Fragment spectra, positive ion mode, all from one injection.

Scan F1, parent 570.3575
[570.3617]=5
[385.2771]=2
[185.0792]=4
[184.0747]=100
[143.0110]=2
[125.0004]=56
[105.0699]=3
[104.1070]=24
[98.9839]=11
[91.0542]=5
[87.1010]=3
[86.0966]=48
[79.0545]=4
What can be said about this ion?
LPC 22:5, C30H52NO7P, [M+H]+; lysophosphatidylcholine by its class-specific fragments. The chain is known only by its carbons and double bonds. RT 182 s.
Annotated peaks: 570.3617 = C30H53NO7P+ (precursor); 104.1070 = C5H14NO+; 98.9839 = H4O4P+; 91.0542 = C7H7+; 86.0966 = C5H12N+; 79.0545 = C6H7+

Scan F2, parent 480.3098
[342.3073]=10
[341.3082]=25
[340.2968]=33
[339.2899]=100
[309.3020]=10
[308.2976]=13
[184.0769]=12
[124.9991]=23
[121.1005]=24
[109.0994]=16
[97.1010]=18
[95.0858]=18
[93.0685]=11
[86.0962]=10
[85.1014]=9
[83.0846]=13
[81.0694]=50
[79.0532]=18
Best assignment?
Ion formula C23H47NO7P+; adduct and structure open. Confidence 0.99. RT 202 s.
Annotated peaks: 341.3082 = C21H41O3+; 339.2899 = C21H39O3+; 308.2976 = C20H38NO+; 121.1005 = C9H13+; 109.0994 = C8H13+; 97.1010 = C7H13+; 95.0858 = C7H11+; 93.0685 = C7H9+; 86.0962 = C5H12N+; 85.1014 = C6H13+; 83.0846 = C6H11+; 81.0694 = C6H9+; 79.0532 = C6H7+

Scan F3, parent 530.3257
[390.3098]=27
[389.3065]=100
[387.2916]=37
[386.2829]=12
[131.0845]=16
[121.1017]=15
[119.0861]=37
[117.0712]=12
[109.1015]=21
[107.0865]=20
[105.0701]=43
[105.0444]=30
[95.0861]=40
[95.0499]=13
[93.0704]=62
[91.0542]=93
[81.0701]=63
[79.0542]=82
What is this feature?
Level 3: LPE 22:4 | C27H48NO7P | [M+H]+. RT 182 s.
Annotated peaks: 389.3065 = C25H41O3+; 387.2916 = C25H39O3+; 386.2829 = C21H41NO3P+; 131.0845 = C10H11+; 121.1017 = C9H13+; 119.0861 = C9H11+; 117.0712 = C9H9+; 109.1015 = C8H13+; 107.0865 = C8H11+; 105.0701 = C8H9+; 95.0861 = C7H11+; 95.0499 = C6H7O+; 93.0704 = C7H9+; 91.0542 = C7H7+; 81.0701 = C6H9+; 79.0542 = C6H7+

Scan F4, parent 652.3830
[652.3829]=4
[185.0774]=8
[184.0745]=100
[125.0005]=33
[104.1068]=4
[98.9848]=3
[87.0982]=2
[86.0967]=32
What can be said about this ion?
Ion formula probably C31H59NO11P+. RT 179 s.
Annotated peaks: 652.3829 = C31H59NO11P+ (precursor); 86.0967 = C5H12N+

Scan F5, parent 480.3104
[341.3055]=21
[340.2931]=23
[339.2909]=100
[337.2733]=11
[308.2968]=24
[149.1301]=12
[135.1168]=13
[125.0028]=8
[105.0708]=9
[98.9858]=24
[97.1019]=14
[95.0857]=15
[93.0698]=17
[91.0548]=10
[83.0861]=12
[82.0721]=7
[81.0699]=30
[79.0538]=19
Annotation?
LPE 18:1, C23H46NO7P, [M+H]+; lysophosphatidylethanolamine by its class-specific fragments. RT 204 s.
Annotated peaks: 341.3055 = C21H41O3+; 339.2909 = C21H39O3+; 337.2733 = C21H37O3+; 308.2968 = C20H38NO+; 135.1168 = C10H15+; 105.0708 = C8H9+; 98.9858 = H4O4P+; 97.1019 = C7H13+; 95.0857 = C7H11+; 93.0698 = C7H9+; 91.0548 = C7H7+; 83.0861 = C6H11+; 81.0699 = C6H9+; 79.0538 = C6H7+

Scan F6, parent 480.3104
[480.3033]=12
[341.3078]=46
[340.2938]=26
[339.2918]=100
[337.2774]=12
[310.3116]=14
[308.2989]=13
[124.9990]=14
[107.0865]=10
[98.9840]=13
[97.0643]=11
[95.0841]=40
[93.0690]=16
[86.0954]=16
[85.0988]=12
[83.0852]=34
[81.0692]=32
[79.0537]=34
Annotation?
Ion formula C23H47NO7P+; adduct and structure open. Confidence 0.99. RT 199 s.
Annotated peaks: 480.3033 = C23H47NO7P+ (precursor); 341.3078 = C21H41O3+; 339.2918 = C21H39O3+; 337.2774 = C21H37O3+; 310.3116 = C20H40NO+; 107.0865 = C8H11+; 98.9840 = H4O4P+; 97.0643 = C6H9O+; 95.0841 = C7H11+; 93.0690 = C7H9+; 86.0954 = C5H12N+; 83.0852 = C6H11+; 81.0692 = C6H9+; 79.0537 = C6H7+

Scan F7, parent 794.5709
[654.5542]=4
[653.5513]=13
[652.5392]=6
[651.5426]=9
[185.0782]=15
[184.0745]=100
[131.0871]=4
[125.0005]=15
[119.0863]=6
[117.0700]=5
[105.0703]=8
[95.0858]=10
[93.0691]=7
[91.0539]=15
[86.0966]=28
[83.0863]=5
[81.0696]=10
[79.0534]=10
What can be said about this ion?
Ion formula C45H81NO8P+; adduct and structure open. Confidence 0.99. RT 183 s.
Annotated peaks: 653.5513 = C43H73O4+; 652.5392 = C39H75NO4P+; 131.0871 = C10H11+; 119.0863 = C9H11+; 117.0700 = C9H9+; 105.0703 = C8H9+; 95.0858 = C7H11+; 93.0691 = C7H9+; 91.0539 = C7H7+; 86.0966 = C5H12N+; 83.0863 = C6H11+; 81.0696 = C6H9+; 79.0534 = C6H7+

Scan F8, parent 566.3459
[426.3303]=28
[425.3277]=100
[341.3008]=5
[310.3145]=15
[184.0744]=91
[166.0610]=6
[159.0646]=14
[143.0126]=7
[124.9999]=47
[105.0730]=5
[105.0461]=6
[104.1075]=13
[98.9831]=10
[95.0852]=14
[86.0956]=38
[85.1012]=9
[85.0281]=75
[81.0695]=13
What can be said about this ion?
Ion formula C27H53NO9P+; adduct and structure open. Confidence 0.95. RT 199 s.
Annotated peaks: 425.3277 = C25H45O5+; 166.0610 = C5H13NO3P+; 159.0646 = C7H11O4+; 104.1075 = C5H14NO+; 98.9831 = H4O4P+; 95.0852 = C7H11+; 86.0956 = C5H12N+; 85.1012 = C6H13+; 85.0281 = C4H5O2+; 81.0695 = C6H9+

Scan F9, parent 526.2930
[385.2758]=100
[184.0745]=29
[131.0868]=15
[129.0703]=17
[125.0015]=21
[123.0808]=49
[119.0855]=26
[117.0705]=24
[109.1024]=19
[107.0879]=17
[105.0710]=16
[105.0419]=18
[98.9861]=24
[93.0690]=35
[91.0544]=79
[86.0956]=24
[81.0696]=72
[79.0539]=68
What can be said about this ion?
Ion formula C27H45NO7P+; adduct and structure open. Confidence 0.99. RT 164 s.
Annotated peaks: 385.2758 = C25H37O3+; 131.0868 = C10H11+; 129.0703 = C10H9+; 123.0808 = C8H11O+; 119.0855 = C9H11+; 117.0705 = C9H9+; 109.1024 = C8H13+; 105.0710 = C8H9+; 93.0690 = C7H9+; 91.0544 = C7H7+; 86.0956 = C5H12N+; 81.0696 = C6H9+; 79.0539 = C6H7+

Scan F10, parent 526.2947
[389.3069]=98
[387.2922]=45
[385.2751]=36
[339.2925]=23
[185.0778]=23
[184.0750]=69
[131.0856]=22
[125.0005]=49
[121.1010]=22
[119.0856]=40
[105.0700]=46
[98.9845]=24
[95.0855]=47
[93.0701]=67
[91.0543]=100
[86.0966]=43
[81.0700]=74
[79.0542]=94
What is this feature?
Ion formula C27H45NO7P+; adduct and structure open. Class: Glycerophospholipids. Confidence 0.99. RT 178 s.
Annotated peaks: 389.3069 = C25H41O3+; 387.2922 = C25H39O3+; 385.2751 = C25H37O3+; 131.0856 = C10H11+; 121.1010 = C9H13+; 119.0856 = C9H11+; 105.0700 = C8H9+; 98.9845 = H4O4P+; 95.0855 = C7H11+; 93.0701 = C7H9+; 91.0543 = C7H7+; 86.0966 = C5H12N+; 81.0700 = C6H9+; 79.0542 = C6H7+

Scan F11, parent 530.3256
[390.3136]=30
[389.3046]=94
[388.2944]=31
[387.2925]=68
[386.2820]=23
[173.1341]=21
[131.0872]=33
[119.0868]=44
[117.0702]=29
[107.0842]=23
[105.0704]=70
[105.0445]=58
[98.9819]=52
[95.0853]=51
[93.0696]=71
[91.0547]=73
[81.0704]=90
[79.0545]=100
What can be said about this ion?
Ion formula C27H49NO7P+; adduct and structure open. Confidence 0.99. RT 202 s.
Annotated peaks: 390.3136 = C21H45NO3P+; 389.3046 = C25H41O3+; 387.2925 = C25H39O3+; 386.2820 = C21H41NO3P+; 173.1341 = C13H17+; 131.0872 = C10H11+; 119.0868 = C9H11+; 117.0702 = C9H9+; 107.0842 = C8H11+; 105.0704 = C8H9+; 95.0853 = C7H11+; 93.0696 = C7H9+; 91.0547 = C7H7+; 81.0704 = C6H9+; 79.0545 = C6H7+

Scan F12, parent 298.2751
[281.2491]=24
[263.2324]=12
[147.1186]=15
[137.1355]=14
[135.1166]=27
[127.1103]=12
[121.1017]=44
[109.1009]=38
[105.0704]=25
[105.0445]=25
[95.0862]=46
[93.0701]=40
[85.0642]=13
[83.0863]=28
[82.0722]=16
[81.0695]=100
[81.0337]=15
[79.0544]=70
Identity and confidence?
Ion formula C18H36NO2+; adduct and structure open. Confidence 1.00. RT 185 s.
Annotated peaks: 281.2491 = C18H33O2+ (loss of NH3); 147.1186 = C11H15+; 135.1166 = C10H15+; 127.1103 = C8H15O+; 121.1017 = C9H13+; 109.1009 = C8H13+; 105.0704 = C8H9+; 95.0862 = C7H11+; 93.0701 = C7H9+; 85.0642 = C5H9O+; 83.0863 = C6H11+; 81.0695 = C6H9+; 81.0337 = C5H5O+; 79.0544 = C6H7+

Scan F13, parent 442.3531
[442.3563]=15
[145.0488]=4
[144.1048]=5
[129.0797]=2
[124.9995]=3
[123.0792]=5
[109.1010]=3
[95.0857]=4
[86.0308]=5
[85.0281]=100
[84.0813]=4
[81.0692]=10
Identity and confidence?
Ion formula C25H48NO5+; adduct and structure open. Confidence 1.00. RT 177 s.
Annotated peaks: 145.0488 = C6H9O4+; 123.0792 = C8H11O+; 95.0857 = C7H11+; 85.0281 = C4H5O2+; 81.0692 = C6H9+

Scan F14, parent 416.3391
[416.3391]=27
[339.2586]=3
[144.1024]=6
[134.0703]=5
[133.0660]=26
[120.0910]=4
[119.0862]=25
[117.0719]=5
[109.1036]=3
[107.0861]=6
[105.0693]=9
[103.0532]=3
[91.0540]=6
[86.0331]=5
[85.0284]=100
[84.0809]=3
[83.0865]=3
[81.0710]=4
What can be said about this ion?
Level 3: CAR 16:0;O | C23H45NO5 | [M+H]+. RT 173 s.
Annotated peaks: 416.3391 = C23H46NO5+ (precursor); 144.1024 = C7H14NO2+; 133.0660 = C9H9O+; 119.0862 = C9H11+; 107.0861 = C8H11+; 105.0693 = C8H9+; 91.0540 = C7H7+; 85.0284 = C4H5O2+

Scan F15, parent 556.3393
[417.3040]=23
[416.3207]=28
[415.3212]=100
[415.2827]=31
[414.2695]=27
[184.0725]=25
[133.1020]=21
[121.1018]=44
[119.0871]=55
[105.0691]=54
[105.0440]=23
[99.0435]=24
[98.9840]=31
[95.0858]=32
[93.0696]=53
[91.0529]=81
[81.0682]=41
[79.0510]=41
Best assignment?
Precursor ion composition C29H51NO7P+; no structure assigned. RT 187 s.
Annotated peaks: 417.3040 = C26H41O4+; 415.3212 = C27H43O3+; 133.1020 = C10H13+; 121.1018 = C9H13+; 119.0871 = C9H11+; 105.0691 = C8H9+; 99.0435 = C5H7O2+; 98.9840 = H4O4P+; 95.0858 = C7H11+; 93.0696 = C7H9+; 91.0529 = C7H7+; 81.0682 = C6H9+

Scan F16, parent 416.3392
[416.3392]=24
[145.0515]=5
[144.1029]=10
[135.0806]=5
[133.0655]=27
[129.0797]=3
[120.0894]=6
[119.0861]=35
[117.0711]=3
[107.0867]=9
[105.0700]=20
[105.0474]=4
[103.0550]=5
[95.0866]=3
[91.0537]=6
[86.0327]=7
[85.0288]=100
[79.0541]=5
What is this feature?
[M+H]+ of CAR 16:0;O, C23H45NO5 (rule-based lipid annotation). RT 171 s.
Annotated peaks: 416.3392 = C23H46NO5+ (precursor); 144.1029 = C7H14NO2+; 135.0806 = C9H11O+; 133.0655 = C9H9O+; 119.0861 = C9H11+; 107.0867 = C8H11+; 105.0700 = C8H9+; 103.0550 = C8H7+; 91.0537 = C7H7+; 85.0288 = C4H5O2+; 79.0541 = C6H7+

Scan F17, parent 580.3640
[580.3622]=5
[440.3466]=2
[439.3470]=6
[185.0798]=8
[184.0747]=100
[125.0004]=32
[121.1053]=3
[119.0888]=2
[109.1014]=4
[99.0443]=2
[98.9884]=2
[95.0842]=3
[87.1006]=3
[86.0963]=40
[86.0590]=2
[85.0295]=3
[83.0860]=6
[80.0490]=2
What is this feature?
Ion formula C28H55NO9P+; adduct and structure open. Class: Glycerophospholipids. Confidence 0.99. RT 217 s.
Annotated peaks: 580.3622 = C28H55NO9P+ (precursor); 86.0963 = C5H12N+; 83.0860 = C6H11+

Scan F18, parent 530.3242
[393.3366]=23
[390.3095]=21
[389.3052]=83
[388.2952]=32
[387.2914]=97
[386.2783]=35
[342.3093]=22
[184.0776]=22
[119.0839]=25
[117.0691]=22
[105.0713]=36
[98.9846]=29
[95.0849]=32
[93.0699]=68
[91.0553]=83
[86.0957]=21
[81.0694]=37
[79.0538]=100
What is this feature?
Ion formula C27H49NO7P+; adduct and structure open. Confidence 0.99. RT 197 s.
Annotated peaks: 393.3366 = C25H45O3+; 389.3052 = C25H41O3+; 387.2914 = C25H39O3+; 386.2783 = C21H41NO3P+; 119.0839 = C9H11+; 117.0691 = C9H9+; 105.0713 = C8H9+; 98.9846 = H4O4P+; 95.0849 = C7H11+; 93.0699 = C7H9+; 91.0553 = C7H7+; 86.0957 = C5H12N+; 81.0694 = C6H9+; 79.0538 = C6H7+

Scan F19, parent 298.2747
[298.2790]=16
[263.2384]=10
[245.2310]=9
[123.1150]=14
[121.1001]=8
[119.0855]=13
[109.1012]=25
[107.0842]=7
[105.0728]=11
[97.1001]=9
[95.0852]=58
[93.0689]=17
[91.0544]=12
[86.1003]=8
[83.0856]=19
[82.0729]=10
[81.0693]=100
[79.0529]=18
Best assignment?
Ion formula C18H36NO2+; adduct and structure open. Confidence 1.00. RT 188 s.
Annotated peaks: 263.2384 = C18H31O+ (loss of H2O + NH3); 123.1150 = C9H15+; 121.1001 = C9H13+; 119.0855 = C9H11+; 109.1012 = C8H13+; 107.0842 = C8H11+; 97.1001 = C7H13+; 95.0852 = C7H11+; 93.0689 = C7H9+; 91.0544 = C7H7+; 83.0856 = C6H11+; 81.0693 = C6H9+; 79.0529 = C6H7+

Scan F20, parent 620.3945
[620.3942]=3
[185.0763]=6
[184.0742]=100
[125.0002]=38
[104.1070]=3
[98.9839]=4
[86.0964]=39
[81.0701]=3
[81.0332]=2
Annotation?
Ion formula C31H59NO9P+; adduct and structure open. Class: Glycerophospholipids. Confidence 0.99. RT 190 s.
Annotated peaks: 620.3942 = C31H59NO9P+ (precursor); 86.0964 = C5H12N+

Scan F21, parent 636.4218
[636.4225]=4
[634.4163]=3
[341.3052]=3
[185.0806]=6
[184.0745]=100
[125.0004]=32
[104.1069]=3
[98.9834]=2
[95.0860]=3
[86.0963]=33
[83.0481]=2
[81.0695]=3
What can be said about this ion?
Ion formula C32H63NO9P+; adduct and structure open. Confidence 0.99. RT 208 s.
Annotated peaks: 86.0963 = C5H12N+

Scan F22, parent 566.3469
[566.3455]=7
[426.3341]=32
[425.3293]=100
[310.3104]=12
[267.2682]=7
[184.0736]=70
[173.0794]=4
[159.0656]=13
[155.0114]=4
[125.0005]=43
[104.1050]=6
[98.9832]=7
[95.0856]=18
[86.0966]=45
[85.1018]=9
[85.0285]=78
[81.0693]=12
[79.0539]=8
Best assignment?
Ion formula C27H53NO9P+; adduct and structure open. Confidence 0.95. RT 198 s.
Annotated peaks: 566.3455 = C27H53NO9P+ (precursor); 425.3293 = C25H45O5+; 310.3104 = C20H40NO+; 267.2682 = C18H35O+; 173.0794 = C8H13O4+; 159.0656 = C7H11O4+; 98.9832 = H4O4P+; 95.0856 = C7H11+; 86.0966 = C5H12N+; 85.1018 = C6H13+; 85.0285 = C4H5O2+; 81.0693 = C6H9+; 79.0539 = C6H7+

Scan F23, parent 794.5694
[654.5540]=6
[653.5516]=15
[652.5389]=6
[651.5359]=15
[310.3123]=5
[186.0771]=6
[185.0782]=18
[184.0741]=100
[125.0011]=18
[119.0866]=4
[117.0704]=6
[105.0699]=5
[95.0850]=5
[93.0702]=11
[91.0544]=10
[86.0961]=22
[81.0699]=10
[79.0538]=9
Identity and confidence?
Ion formula C45H81NO8P+; adduct and structure open. Confidence 0.99. RT 209 s.
Annotated peaks: 653.5516 = C43H73O4+; 310.3123 = C20H40NO+; 119.0866 = C9H11+; 117.0704 = C9H9+; 105.0699 = C8H9+; 95.0850 = C7H11+; 93.0702 = C7H9+; 91.0544 = C7H7+; 86.0961 = C5H12N+; 81.0699 = C6H9+; 79.0538 = C6H7+

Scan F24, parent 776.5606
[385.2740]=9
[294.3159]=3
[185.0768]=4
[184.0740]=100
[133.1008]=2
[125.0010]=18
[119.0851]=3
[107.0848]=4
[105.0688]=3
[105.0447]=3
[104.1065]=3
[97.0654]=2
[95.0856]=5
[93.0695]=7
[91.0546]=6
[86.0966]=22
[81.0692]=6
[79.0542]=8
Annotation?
Ion formula C45H79NO7P+; adduct and structure open. Class: Glycerophospholipids. Confidence 0.98. RT 212 s.
Annotated peaks: 107.0848 = C8H11+; 95.0856 = C7H11+; 93.0695 = C7H9+; 91.0546 = C7H7+; 86.0966 = C5H12N+; 81.0692 = C6H9+; 79.0542 = C6H7+

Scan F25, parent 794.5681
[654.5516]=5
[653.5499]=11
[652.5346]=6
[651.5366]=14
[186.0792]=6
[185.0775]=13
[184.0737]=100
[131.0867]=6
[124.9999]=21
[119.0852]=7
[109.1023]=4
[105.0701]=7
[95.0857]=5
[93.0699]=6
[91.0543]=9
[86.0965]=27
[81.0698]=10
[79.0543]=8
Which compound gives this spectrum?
Ion formula C45H81NO8P+; adduct and structure open. Class: Glycerophospholipids. Confidence 0.99. RT 219 s.
Annotated peaks: 653.5499 = C43H73O4+; 131.0867 = C10H11+; 119.0852 = C9H11+; 105.0701 = C8H9+; 95.0857 = C7H11+; 93.0699 = C7H9+; 91.0543 = C7H7+; 86.0965 = C5H12N+; 81.0698 = C6H9+; 79.0543 = C6H7+

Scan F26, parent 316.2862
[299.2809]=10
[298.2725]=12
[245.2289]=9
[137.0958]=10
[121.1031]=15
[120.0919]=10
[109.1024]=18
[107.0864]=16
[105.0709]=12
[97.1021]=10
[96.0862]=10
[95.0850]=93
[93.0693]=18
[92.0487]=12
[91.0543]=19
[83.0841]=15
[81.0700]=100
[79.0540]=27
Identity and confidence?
Ion formula C18H38NO3+; adduct and structure open. Confidence 0.99. RT 164 s.
Annotated peaks: 298.2725 = C18H36NO2+ (loss of H2O); 245.2289 = C18H29+ (loss of H9NO3); 137.0958 = C9H13O+; 121.1031 = C9H13+; 109.1024 = C8H13+; 107.0864 = C8H11+; 105.0709 = C8H9+; 97.1021 = C7H13+; 95.0850 = C7H11+; 93.0693 = C7H9+; 92.0487 = C6H6N+; 91.0543 = C7H7+; 83.0841 = C6H11+; 81.0700 = C6H9+; 79.0540 = C6H7+

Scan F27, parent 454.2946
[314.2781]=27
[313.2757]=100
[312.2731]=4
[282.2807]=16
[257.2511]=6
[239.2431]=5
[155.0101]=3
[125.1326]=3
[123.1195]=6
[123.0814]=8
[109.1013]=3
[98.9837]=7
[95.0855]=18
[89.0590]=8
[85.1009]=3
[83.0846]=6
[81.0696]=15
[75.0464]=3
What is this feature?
Fragments are those of a lysophosphatidylethanolamine. Mass fits LPE 16:0, C21H44NO7P, as [M+H]+. The spectrum gives chain length, not branching or attachment site. RT 173 s.
Annotated peaks: 313.2757 = C19H37O3+; 282.2807 = C18H36NO+; 123.0814 = C8H11O+; 98.9837 = H4O4P+; 95.0855 = C7H11+; 89.0590 = C4H9O2+; 83.0846 = C6H11+; 81.0696 = C6H9+

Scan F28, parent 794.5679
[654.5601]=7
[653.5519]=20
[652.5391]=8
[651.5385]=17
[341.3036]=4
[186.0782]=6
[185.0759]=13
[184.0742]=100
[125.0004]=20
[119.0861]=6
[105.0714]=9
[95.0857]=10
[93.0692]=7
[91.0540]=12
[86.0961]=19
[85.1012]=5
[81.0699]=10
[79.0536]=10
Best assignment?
Ion formula C45H81NO8P+; adduct and structure open. Class: Glycerophospholipids. Confidence 0.99. RT 203 s.
Annotated peaks: 653.5519 = C43H73O4+; 341.3036 = C21H41O3+; 119.0861 = C9H11+; 105.0714 = C8H9+; 95.0857 = C7H11+; 93.0692 = C7H9+; 91.0540 = C7H7+; 86.0961 = C5H12N+; 85.1012 = C6H13+; 81.0699 = C6H9+; 79.0536 = C6H7+

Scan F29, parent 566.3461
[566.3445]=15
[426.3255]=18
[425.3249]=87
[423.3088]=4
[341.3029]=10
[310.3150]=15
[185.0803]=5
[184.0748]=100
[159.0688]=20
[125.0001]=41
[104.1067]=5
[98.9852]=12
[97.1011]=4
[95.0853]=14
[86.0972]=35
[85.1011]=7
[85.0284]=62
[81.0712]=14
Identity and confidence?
Ion formula C27H53NO9P+; adduct and structure open. Confidence 0.95. RT 197 s.
Annotated peaks: 566.3445 = C27H53NO9P+ (precursor); 425.3249 = C25H45O5+; 423.3088 = C25H43O5+; 341.3029 = C21H41O3+; 104.1067 = C5H14NO+; 98.9852 = H4O4P+; 95.0853 = C7H11+; 86.0972 = C5H12N+; 85.1011 = C6H13+; 85.0284 = C4H5O2+; 81.0712 = C6H9+

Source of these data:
Source: Mus musculus
Instrument: maXis
Health: uninfected control
Material: heart tissue
Study: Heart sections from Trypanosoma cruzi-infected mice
